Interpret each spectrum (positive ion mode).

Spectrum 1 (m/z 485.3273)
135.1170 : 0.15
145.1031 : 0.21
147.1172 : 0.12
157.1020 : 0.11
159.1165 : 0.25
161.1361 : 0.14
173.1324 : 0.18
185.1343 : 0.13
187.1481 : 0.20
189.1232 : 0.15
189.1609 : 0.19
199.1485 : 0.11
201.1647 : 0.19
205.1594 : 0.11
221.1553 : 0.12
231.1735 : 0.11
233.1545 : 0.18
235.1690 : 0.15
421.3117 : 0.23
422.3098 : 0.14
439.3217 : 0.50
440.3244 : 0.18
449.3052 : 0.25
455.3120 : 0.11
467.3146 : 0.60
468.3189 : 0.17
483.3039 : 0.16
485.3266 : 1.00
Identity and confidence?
The ion is C30H45O5+. Observed at 5.5 min.
Assigned peaks: 135.1170: C10H15+; 147.1172: C11H15+; 157.1020: C12H13+; 159.1165: C12H15+; 173.1324: C13H17+; 187.1481: C14H19+; 199.1485: C15H19+; 201.1647: C15H21+; 205.1594: C14H21O+; 221.1553: C14H21O2+; 231.1735: C16H23O+; 233.1545: C15H21O2+; 235.1690: C15H23O2+; 421.3117: C29H41O2+ (loss of CH2O2 + H2O); 439.3217: C29H43O3+ (loss of CH2O2); 449.3052: C30H41O3+ (loss of 2 H2O); 467.3146: C30H43O4+ (loss of H2O); 485.3266: precursor

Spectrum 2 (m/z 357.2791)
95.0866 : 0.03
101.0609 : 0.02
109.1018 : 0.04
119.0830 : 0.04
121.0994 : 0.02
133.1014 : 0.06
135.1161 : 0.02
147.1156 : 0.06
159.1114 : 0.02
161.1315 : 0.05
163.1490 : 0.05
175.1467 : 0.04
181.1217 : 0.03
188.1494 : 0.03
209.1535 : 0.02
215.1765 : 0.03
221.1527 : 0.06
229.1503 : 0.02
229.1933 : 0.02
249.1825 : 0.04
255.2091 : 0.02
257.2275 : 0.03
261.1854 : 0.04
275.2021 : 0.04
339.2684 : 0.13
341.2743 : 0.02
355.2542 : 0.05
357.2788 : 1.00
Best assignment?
The ion is C24H37O2+. Likely class: Steroids and steroid derivatives. Observed at 5.5 min.
Assigned peaks: 95.0866: C7H11+; 101.0609: C5H9O2+; 109.1018: C8H13+; 133.1014: C10H13+; 135.1161: C10H15+; 147.1156: C11H15+; 161.1315: C12H17+; 163.1490: C12H19+; 181.1217: C11H17O2+; 209.1535: C13H21O2+; 221.1527: C14H21O2+; 255.2091: C19H27+; 257.2275: C19H29+; 261.1854: C17H25O2+ (loss of C7H12); 275.2021: C18H27O2+ (loss of C6H10); 339.2684: C24H35O+ (loss of H2O); 357.2788: precursor

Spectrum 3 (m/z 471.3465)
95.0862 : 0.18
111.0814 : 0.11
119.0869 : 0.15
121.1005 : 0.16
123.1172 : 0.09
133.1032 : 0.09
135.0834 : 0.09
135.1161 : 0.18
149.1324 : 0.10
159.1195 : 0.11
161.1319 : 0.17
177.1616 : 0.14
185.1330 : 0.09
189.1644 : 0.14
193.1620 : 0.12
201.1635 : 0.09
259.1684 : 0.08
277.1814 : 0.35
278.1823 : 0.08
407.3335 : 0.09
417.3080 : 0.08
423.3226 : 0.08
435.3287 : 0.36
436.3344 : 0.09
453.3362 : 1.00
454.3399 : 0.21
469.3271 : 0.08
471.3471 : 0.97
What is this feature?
C30H47O4+; most likely C30H46O4 as [M+H]+. No structure assigned. Likely class: Prenol lipids. Observed at 5.7 min.
Assigned peaks: 95.0862: C7H11+; 111.0814: C7H11O+; 119.0869: C9H11+; 121.1005: C9H13+; 123.1172: C9H15+; 135.1161: C10H15+; 149.1324: C11H17+; 161.1319: C12H17+; 185.1330: C14H17+; 189.1644: C14H21+; 201.1635: C15H21+; 259.1684: C17H23O2+; 277.1814: C17H25O3+; 407.3335: C29H43O+ (loss of CH2O2 + H2O); 423.3226: C29H43O2+ (loss of CH4O2); 435.3287: C30H43O2+ (loss of 2 H2O); 453.3362: C30H45O3+ (loss of H2O); 471.3471: precursor

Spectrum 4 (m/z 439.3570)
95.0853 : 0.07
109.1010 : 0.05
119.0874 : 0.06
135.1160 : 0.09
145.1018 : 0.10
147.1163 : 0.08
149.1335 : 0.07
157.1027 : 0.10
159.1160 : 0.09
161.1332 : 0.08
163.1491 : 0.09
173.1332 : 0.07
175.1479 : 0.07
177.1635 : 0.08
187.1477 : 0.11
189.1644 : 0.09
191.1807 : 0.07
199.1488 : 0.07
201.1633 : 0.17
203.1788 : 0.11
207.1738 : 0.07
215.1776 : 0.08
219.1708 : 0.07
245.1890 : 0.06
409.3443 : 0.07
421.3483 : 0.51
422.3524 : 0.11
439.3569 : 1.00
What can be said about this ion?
The ion is C30H47O2+. Observed at 5.7 min.
Assigned peaks: 95.0853: C7H11+; 109.1010: C8H13+; 135.1160: C10H15+; 145.1018: C11H13+; 147.1163: C11H15+; 149.1335: C11H17+; 159.1160: C12H15+; 161.1332: C12H17+; 163.1491: C12H19+; 173.1332: C13H17+; 175.1479: C13H19+; 177.1635: C13H21+; 187.1477: C14H19+; 189.1644: C14H21+; 191.1807: C14H23+; 199.1488: C15H19+; 201.1633: C15H21+; 203.1788: C15H23+; 207.1738: C14H23O+; 245.1890: C17H25O+; 409.3443: C29H45O+ (loss of CH2O); 421.3483: C30H45O+ (loss of H2O); 439.3569: precursor

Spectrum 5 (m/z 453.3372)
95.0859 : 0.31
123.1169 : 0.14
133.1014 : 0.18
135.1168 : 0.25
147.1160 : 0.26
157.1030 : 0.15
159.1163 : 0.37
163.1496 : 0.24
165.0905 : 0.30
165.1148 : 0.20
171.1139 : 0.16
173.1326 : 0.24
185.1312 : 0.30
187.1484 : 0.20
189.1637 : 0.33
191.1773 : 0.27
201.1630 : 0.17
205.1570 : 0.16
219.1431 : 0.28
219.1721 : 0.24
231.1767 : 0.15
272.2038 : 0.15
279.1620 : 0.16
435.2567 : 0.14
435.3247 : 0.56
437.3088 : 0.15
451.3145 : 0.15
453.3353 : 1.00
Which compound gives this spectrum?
The ion is C30H45O3+. Observed at 5.7 min.
Assigned peaks: 95.0859: C7H11+; 123.1169: C9H15+; 133.1014: C10H13+; 135.1168: C10H15+; 147.1160: C11H15+; 159.1163: C12H15+; 163.1496: C12H19+; 165.0905: C10H13O2+; 173.1326: C13H17+; 185.1312: C14H17+; 187.1484: C14H19+; 189.1637: C14H21+; 201.1630: C15H21+; 435.3247: C30H43O2+ (loss of H2O); 437.3088: C29H41O3+ (loss of CH4); 453.3353: precursor

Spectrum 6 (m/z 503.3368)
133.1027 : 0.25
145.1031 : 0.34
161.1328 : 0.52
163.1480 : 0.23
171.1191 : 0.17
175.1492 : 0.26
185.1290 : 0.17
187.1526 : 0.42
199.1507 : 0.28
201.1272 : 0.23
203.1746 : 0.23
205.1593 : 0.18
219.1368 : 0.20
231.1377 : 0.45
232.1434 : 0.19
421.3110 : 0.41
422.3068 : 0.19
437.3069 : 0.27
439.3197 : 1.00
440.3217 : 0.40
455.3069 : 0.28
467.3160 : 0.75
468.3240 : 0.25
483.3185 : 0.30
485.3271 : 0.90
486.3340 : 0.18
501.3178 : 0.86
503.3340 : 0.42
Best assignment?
The ion is C30H47O6+. Observed at 5.8 min.
Assigned peaks: 161.1328: C12H17+; 163.1480: C12H19+; 175.1492: C13H19+; 201.1272: C14H17O+; 205.1593: C14H21O+; 219.1368: C14H19O2+; 231.1377: C15H19O2+; 421.3110: C29H41O2+ (loss of CH6O4); 437.3069: C29H41O3+ (loss of CH6O3); 439.3197: C29H43O3+ (loss of CH2O2 + H2O); 467.3160: C30H43O4+ (loss of 2 H2O); 485.3271: C30H45O5+ (loss of H2O); 503.3340: precursor

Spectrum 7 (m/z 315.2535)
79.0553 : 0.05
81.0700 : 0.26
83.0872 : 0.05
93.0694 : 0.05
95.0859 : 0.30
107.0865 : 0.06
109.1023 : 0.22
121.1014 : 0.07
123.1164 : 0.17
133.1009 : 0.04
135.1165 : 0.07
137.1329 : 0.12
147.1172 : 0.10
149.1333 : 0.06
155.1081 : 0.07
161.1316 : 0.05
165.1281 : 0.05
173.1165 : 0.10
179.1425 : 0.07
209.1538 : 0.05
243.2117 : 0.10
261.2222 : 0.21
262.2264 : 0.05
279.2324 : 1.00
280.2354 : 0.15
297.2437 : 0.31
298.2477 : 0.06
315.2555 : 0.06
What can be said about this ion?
The ion is C18H35O4+. Observed at 5.8 min.
Assigned peaks: 79.0553: C6H7+; 81.0700: C6H9+; 93.0694: C7H9+; 95.0859: C7H11+; 107.0865: C8H11+; 109.1023: C8H13+; 121.1014: C9H13+; 123.1164: C9H15+; 133.1009: C10H13+; 135.1165: C10H15+; 137.1329: C10H17+; 147.1172: C11H15+; 149.1333: C11H17+; 155.1081: C9H15O2+; 161.1316: C12H17+; 165.1281: C11H17O+; 173.1165: C9H17O3+; 243.2117: C18H27+ (loss of H8O4); 261.2222: C18H29O+ (loss of 3 H2O); 279.2324: C18H31O2+ (loss of 2 H2O); 297.2437: C18H33O3+ (loss of H2O); 315.2555: precursor

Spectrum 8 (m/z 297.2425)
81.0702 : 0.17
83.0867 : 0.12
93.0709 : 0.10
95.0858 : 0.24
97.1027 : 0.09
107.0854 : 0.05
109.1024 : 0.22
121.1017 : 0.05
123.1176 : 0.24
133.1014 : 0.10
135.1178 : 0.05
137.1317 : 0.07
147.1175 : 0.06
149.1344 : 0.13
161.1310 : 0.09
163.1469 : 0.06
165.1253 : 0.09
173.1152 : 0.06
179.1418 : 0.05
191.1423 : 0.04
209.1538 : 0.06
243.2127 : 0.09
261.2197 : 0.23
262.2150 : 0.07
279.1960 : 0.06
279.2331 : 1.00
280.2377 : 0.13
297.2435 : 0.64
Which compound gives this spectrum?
The ion is C18H33O3+. Observed at 5.8 min.
Assigned peaks: 81.0702: C6H9+; 83.0867: C6H11+; 93.0709: C7H9+; 95.0858: C7H11+; 107.0854: C8H11+; 109.1024: C8H13+; 121.1017: C9H13+; 123.1176: C9H15+; 133.1014: C10H13+; 135.1178: C10H15+; 137.1317: C10H17+; 147.1175: C11H15+; 163.1469: C12H19+; 179.1418: C12H19O+; 209.1538: C13H21O2+ (loss of C5H12O); 243.2127: C18H27+ (loss of 3 H2O); 261.2197: C18H29O+ (loss of 2 H2O); 279.2331: C18H31O2+ (loss of H2O); 297.2435: precursor

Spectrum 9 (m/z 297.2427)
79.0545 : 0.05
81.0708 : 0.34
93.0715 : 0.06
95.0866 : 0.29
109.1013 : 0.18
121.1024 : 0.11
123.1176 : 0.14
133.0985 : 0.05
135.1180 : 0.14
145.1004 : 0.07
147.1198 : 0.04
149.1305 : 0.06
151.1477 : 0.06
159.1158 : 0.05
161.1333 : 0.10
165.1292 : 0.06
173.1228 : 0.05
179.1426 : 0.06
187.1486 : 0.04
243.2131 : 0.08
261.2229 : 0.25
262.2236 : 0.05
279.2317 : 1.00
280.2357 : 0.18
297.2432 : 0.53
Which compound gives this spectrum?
The ion is C18H33O3+. Co-elutes with scan 7, which gives this ion as a fragment: possibly formed in the source. Observed at 5.8 min.
Assigned peaks: 79.0545: C6H7+; 81.0708: C6H9+; 95.0866: C7H11+; 109.1013: C8H13+; 121.1024: C9H13+; 123.1176: C9H15+; 135.1180: C10H15+; 145.1004: C11H13+; 151.1477: C11H19+; 159.1158: C12H15+; 161.1333: C12H17+; 179.1426: C12H19O+; 261.2229: C18H29O+ (loss of 2 H2O); 279.2317: C18H31O2+ (loss of H2O); 297.2432: precursor

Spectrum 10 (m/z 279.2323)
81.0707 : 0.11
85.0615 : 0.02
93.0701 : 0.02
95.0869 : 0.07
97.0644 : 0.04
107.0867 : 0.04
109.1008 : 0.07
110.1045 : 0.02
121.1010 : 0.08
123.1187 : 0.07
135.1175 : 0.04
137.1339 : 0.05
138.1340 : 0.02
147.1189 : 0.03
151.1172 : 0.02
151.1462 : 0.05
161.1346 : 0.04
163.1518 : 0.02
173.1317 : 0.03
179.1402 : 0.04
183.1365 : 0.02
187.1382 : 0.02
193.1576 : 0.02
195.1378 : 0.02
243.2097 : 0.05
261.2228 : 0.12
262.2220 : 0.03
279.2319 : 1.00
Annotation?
The ion is C18H31O2+. Observed at 5.8 min.
Assigned peaks: 81.0707: C6H9+; 93.0701: C7H9+; 95.0869: C7H11+; 97.0644: C6H9O+; 107.0867: C8H11+; 109.1008: C8H13+; 121.1010: C9H13+; 135.1175: C10H15+; 137.1339: C10H17+; 193.1576: C13H21O+ (loss of C5H10O); 195.1378: C12H19O2+ (loss of C6H12); 243.2097: C18H27+ (loss of 2 H2O); 261.2228: C18H29O+ (loss of H2O); 279.2319: precursor

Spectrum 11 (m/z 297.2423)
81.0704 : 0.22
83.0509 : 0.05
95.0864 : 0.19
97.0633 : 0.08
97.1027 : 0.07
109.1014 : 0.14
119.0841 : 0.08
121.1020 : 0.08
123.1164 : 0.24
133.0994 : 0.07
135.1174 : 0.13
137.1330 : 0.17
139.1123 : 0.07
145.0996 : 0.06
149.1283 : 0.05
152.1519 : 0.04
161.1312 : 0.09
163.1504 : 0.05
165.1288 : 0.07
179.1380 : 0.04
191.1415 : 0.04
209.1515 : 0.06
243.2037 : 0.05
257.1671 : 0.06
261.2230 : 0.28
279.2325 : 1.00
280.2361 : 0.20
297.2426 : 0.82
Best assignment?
The ion is C18H33O3+. Co-elutes with scan 7, which gives this ion as a fragment: possibly formed in the source. Observed at 5.8 min.
Assigned peaks: 81.0704: C6H9+; 95.0864: C7H11+; 109.1014: C8H13+; 121.1020: C9H13+; 123.1164: C9H15+; 135.1174: C10H15+; 137.1330: C10H17+; 139.1123: C9H15O+; 165.1288: C11H17O+; 261.2230: C18H29O+ (loss of 2 H2O); 279.2325: C18H31O2+ (loss of H2O); 297.2426: precursor

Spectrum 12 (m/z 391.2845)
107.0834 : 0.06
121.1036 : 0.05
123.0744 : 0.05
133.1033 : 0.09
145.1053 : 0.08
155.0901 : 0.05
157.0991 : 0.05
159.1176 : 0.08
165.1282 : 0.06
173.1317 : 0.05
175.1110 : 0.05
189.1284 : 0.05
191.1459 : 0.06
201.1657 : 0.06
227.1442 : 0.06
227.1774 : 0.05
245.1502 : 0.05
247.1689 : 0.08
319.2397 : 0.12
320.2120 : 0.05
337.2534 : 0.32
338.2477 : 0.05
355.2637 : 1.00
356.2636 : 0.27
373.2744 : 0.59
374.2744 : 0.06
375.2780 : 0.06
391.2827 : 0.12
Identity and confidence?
[M+H]+ of C24H38O4. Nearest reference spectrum 3a,7k-chenodeoxy-cholic-acid, CC(CCC(=O)O)C1CCC2C3C(=O)CC4CC(O)CCC4(C)C3CCC12C; the fit is partial, so an isomer is as likely. Compound class: Lipids and lipid-like molecules / Steroids and steroid derivatives. Observed at 5.9 min.
Assigned peaks: 159.1176: C12H15+; 165.1282: C11H17O+; 173.1317: C13H17+; 247.1689: C16H23O2+; 319.2397: C24H31+ (loss of H8O4); 337.2534: C24H33O+ (loss of 3 H2O); 355.2637: C24H35O2+ (loss of 2 H2O); 373.2744: C24H37O3+ (loss of H2O); 391.2827: precursor

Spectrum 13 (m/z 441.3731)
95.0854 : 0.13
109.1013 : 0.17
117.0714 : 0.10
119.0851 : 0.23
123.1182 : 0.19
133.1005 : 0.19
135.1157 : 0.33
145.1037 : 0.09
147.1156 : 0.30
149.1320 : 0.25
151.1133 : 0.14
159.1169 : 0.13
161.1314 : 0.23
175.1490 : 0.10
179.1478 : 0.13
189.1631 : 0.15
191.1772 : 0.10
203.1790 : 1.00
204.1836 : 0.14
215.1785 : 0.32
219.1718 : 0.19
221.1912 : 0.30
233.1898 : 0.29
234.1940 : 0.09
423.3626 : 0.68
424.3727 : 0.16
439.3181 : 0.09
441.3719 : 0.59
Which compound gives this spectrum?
The ion is C30H49O2+. Observed at 5.9 min.
Assigned peaks: 95.0854: C7H11+; 109.1013: C8H13+; 119.0851: C9H11+; 123.1182: C9H15+; 133.1005: C10H13+; 135.1157: C10H15+; 147.1156: C11H15+; 149.1320: C11H17+; 159.1169: C12H15+; 161.1314: C12H17+; 175.1490: C13H19+; 189.1631: C14H21+; 203.1790: C15H23+; 215.1785: C16H23+; 221.1912: C15H25O+; 233.1898: C16H25O+; 423.3626: C30H47O+ (loss of H2O); 441.3719: precursor

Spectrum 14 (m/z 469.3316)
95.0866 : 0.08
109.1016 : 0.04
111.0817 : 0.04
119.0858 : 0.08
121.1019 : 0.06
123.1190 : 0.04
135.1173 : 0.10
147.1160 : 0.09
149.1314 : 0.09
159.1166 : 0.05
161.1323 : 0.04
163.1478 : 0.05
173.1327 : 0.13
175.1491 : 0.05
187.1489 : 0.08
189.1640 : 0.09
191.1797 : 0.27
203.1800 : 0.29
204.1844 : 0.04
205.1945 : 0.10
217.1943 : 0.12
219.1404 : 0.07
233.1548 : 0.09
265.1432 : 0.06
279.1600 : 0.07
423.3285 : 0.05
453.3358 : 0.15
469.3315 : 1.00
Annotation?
The ion is C30H45O4+. Likely class: Prenol lipids. Observed at 6.0 min.
Assigned peaks: 95.0866: C7H11+; 109.1016: C8H13+; 111.0817: C7H11O+; 119.0858: C9H11+; 121.1019: C9H13+; 135.1173: C10H15+; 147.1160: C11H15+; 149.1314: C11H17+; 159.1166: C12H15+; 161.1323: C12H17+; 163.1478: C12H19+; 173.1327: C13H17+; 175.1491: C13H19+; 187.1489: C14H19+; 189.1640: C14H21+; 191.1797: C14H23+; 203.1800: C15H23+; 205.1945: C15H25+; 217.1943: C16H25+; 233.1548: C15H21O2+; 265.1432: C15H21O4+; 279.1600: C16H23O4+; 423.3285: C29H43O2+ (loss of CH2O2); 469.3315: precursor

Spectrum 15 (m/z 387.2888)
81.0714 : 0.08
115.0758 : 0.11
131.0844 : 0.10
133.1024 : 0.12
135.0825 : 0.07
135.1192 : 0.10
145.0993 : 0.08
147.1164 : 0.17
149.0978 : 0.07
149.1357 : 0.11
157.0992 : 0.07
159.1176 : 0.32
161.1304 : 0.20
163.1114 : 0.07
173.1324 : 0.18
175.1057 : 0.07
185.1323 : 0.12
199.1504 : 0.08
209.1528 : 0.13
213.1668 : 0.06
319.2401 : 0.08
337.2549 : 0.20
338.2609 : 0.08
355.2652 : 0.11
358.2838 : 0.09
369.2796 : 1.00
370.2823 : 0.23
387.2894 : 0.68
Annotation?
The ion is C25H39O3+. Likely class: Steroids and steroid derivatives. Observed at 6.1 min.
Assigned peaks: 115.0758: C6H11O2+; 131.0844: C10H11+; 133.1024: C10H13+; 147.1164: C11H15+; 159.1176: C12H15+; 163.1114: C11H15O+; 173.1324: C13H17+; 185.1323: C14H17+; 209.1528: C13H21O2+; 319.2401: C24H31+ (loss of CH8O3); 337.2549: C24H33O+ (loss of CH6O2); 355.2652: C24H35O2+ (loss of CH4O); 369.2796: C25H37O2+ (loss of H2O); 387.2894: precursor

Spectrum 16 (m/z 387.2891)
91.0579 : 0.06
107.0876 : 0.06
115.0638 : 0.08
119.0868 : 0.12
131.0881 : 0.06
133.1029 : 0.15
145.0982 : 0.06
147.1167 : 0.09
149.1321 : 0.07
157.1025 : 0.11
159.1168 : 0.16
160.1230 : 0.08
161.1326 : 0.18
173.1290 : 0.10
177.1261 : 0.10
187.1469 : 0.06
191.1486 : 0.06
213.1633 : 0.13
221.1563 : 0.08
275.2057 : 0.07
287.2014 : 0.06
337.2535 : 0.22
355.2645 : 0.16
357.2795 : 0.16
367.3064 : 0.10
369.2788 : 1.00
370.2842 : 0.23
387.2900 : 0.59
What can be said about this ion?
The ion is C25H39O3+. Likely class: Steroids and steroid derivatives. Observed at 6.1 min.
Assigned peaks: 119.0868: C9H11+; 147.1167: C11H15+; 149.1321: C11H17+; 157.1025: C12H13+; 159.1168: C12H15+; 161.1326: C12H17+; 177.1261: C12H17O+; 187.1469: C14H19+; 213.1633: C16H21+; 287.2014: C19H27O2+; 337.2535: C24H33O+ (loss of CH6O2); 355.2645: C24H35O2+ (loss of CH4O); 357.2795: C24H37O2+ (loss of CH2O); 369.2788: C25H37O2+ (loss of H2O); 387.2900: precursor

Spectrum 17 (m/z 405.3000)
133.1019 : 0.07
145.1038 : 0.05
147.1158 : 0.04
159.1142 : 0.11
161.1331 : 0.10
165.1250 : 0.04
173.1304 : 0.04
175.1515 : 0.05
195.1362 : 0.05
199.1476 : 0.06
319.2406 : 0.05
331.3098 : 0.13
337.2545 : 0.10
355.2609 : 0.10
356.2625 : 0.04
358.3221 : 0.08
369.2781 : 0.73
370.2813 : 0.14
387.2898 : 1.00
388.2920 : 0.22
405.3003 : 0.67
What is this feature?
C25H41O4+; most likely C25H40O4 as [M+H]+. No structure assigned. Likely class: Steroids and steroid derivatives. Observed at 6.2 min.
Assigned peaks: 133.1019: C10H13+; 147.1158: C11H15+; 161.1331: C12H17+; 199.1476: C15H19+; 319.2406: C24H31+ (loss of CH10O4); 337.2545: C24H33O+ (loss of CH8O3); 355.2609: C24H35O2+ (loss of CH6O2); 369.2781: C25H37O2+ (loss of 2 H2O); 387.2898: C25H39O3+ (loss of H2O); 405.3003: precursor

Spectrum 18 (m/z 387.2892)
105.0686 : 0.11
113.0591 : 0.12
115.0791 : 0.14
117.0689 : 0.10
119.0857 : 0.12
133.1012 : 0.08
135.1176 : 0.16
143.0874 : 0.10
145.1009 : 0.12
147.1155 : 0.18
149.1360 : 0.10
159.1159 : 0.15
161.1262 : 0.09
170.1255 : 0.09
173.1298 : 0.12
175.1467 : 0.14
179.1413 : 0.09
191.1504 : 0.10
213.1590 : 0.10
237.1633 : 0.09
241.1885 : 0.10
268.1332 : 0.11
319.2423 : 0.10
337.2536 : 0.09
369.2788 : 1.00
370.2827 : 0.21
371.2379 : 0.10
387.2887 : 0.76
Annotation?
The ion is C25H39O3+. Likely class: Steroids and steroid derivatives. Observed at 6.2 min.
Assigned peaks: 113.0591: C6H9O2+; 117.0689: C9H9+; 119.0857: C9H11+; 133.1012: C10H13+; 135.1176: C10H15+; 145.1009: C11H13+; 159.1159: C12H15+; 319.2423: C24H31+ (loss of CH8O3); 337.2536: C24H33O+ (loss of CH6O2); 369.2788: C25H37O2+ (loss of H2O); 387.2887: precursor

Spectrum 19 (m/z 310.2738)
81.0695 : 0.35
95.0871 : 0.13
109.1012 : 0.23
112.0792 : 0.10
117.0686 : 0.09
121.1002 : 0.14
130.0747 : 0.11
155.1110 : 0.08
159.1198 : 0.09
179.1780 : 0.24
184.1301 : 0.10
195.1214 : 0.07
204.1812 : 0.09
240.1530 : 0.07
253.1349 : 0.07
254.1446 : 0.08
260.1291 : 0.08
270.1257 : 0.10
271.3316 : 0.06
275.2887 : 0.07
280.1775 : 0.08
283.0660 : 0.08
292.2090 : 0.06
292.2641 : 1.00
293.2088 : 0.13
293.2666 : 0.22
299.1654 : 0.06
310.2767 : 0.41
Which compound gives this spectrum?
The ion is C19H36NO2+. Observed at 6.3 min.
Assigned peaks: 81.0695: C6H9+; 109.1012: C8H13+; 117.0686: C9H9+; 121.1002: C9H13+; 292.2641: C19H34NO+ (loss of H2O); 310.2767: precursor

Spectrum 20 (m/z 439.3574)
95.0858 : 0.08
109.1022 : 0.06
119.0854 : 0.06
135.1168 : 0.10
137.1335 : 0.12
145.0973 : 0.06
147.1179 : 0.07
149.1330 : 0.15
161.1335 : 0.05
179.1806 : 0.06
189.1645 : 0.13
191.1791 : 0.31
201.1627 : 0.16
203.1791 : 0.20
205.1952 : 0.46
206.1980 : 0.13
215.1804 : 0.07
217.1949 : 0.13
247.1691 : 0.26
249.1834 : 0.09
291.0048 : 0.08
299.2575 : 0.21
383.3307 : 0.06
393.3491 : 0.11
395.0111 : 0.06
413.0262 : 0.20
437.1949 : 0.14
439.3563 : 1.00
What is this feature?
The ion is C30H47O2+. Observed at 6.5 min.
Assigned peaks: 95.0858: C7H11+; 109.1022: C8H13+; 119.0854: C9H11+; 135.1168: C10H15+; 137.1335: C10H17+; 147.1179: C11H15+; 149.1330: C11H17+; 161.1335: C12H17+; 179.1806: C13H23+; 189.1645: C14H21+; 191.1791: C14H23+; 201.1627: C15H21+; 203.1791: C15H23+; 205.1952: C15H25+; 215.1804: C16H23+; 217.1949: C16H25+; 247.1691: C16H23O2+; 249.1834: C16H25O2+; 383.3307: C27H43O+ (loss of C3H4O); 393.3491: C29H45+ (loss of CH2O2); 439.3563: precursor

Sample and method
Organism or sample type: Mus musculus
Instrument: maXis
Material: cecum
Treatment: Streptococcus with PIC
Study: CalTech murine model autism study
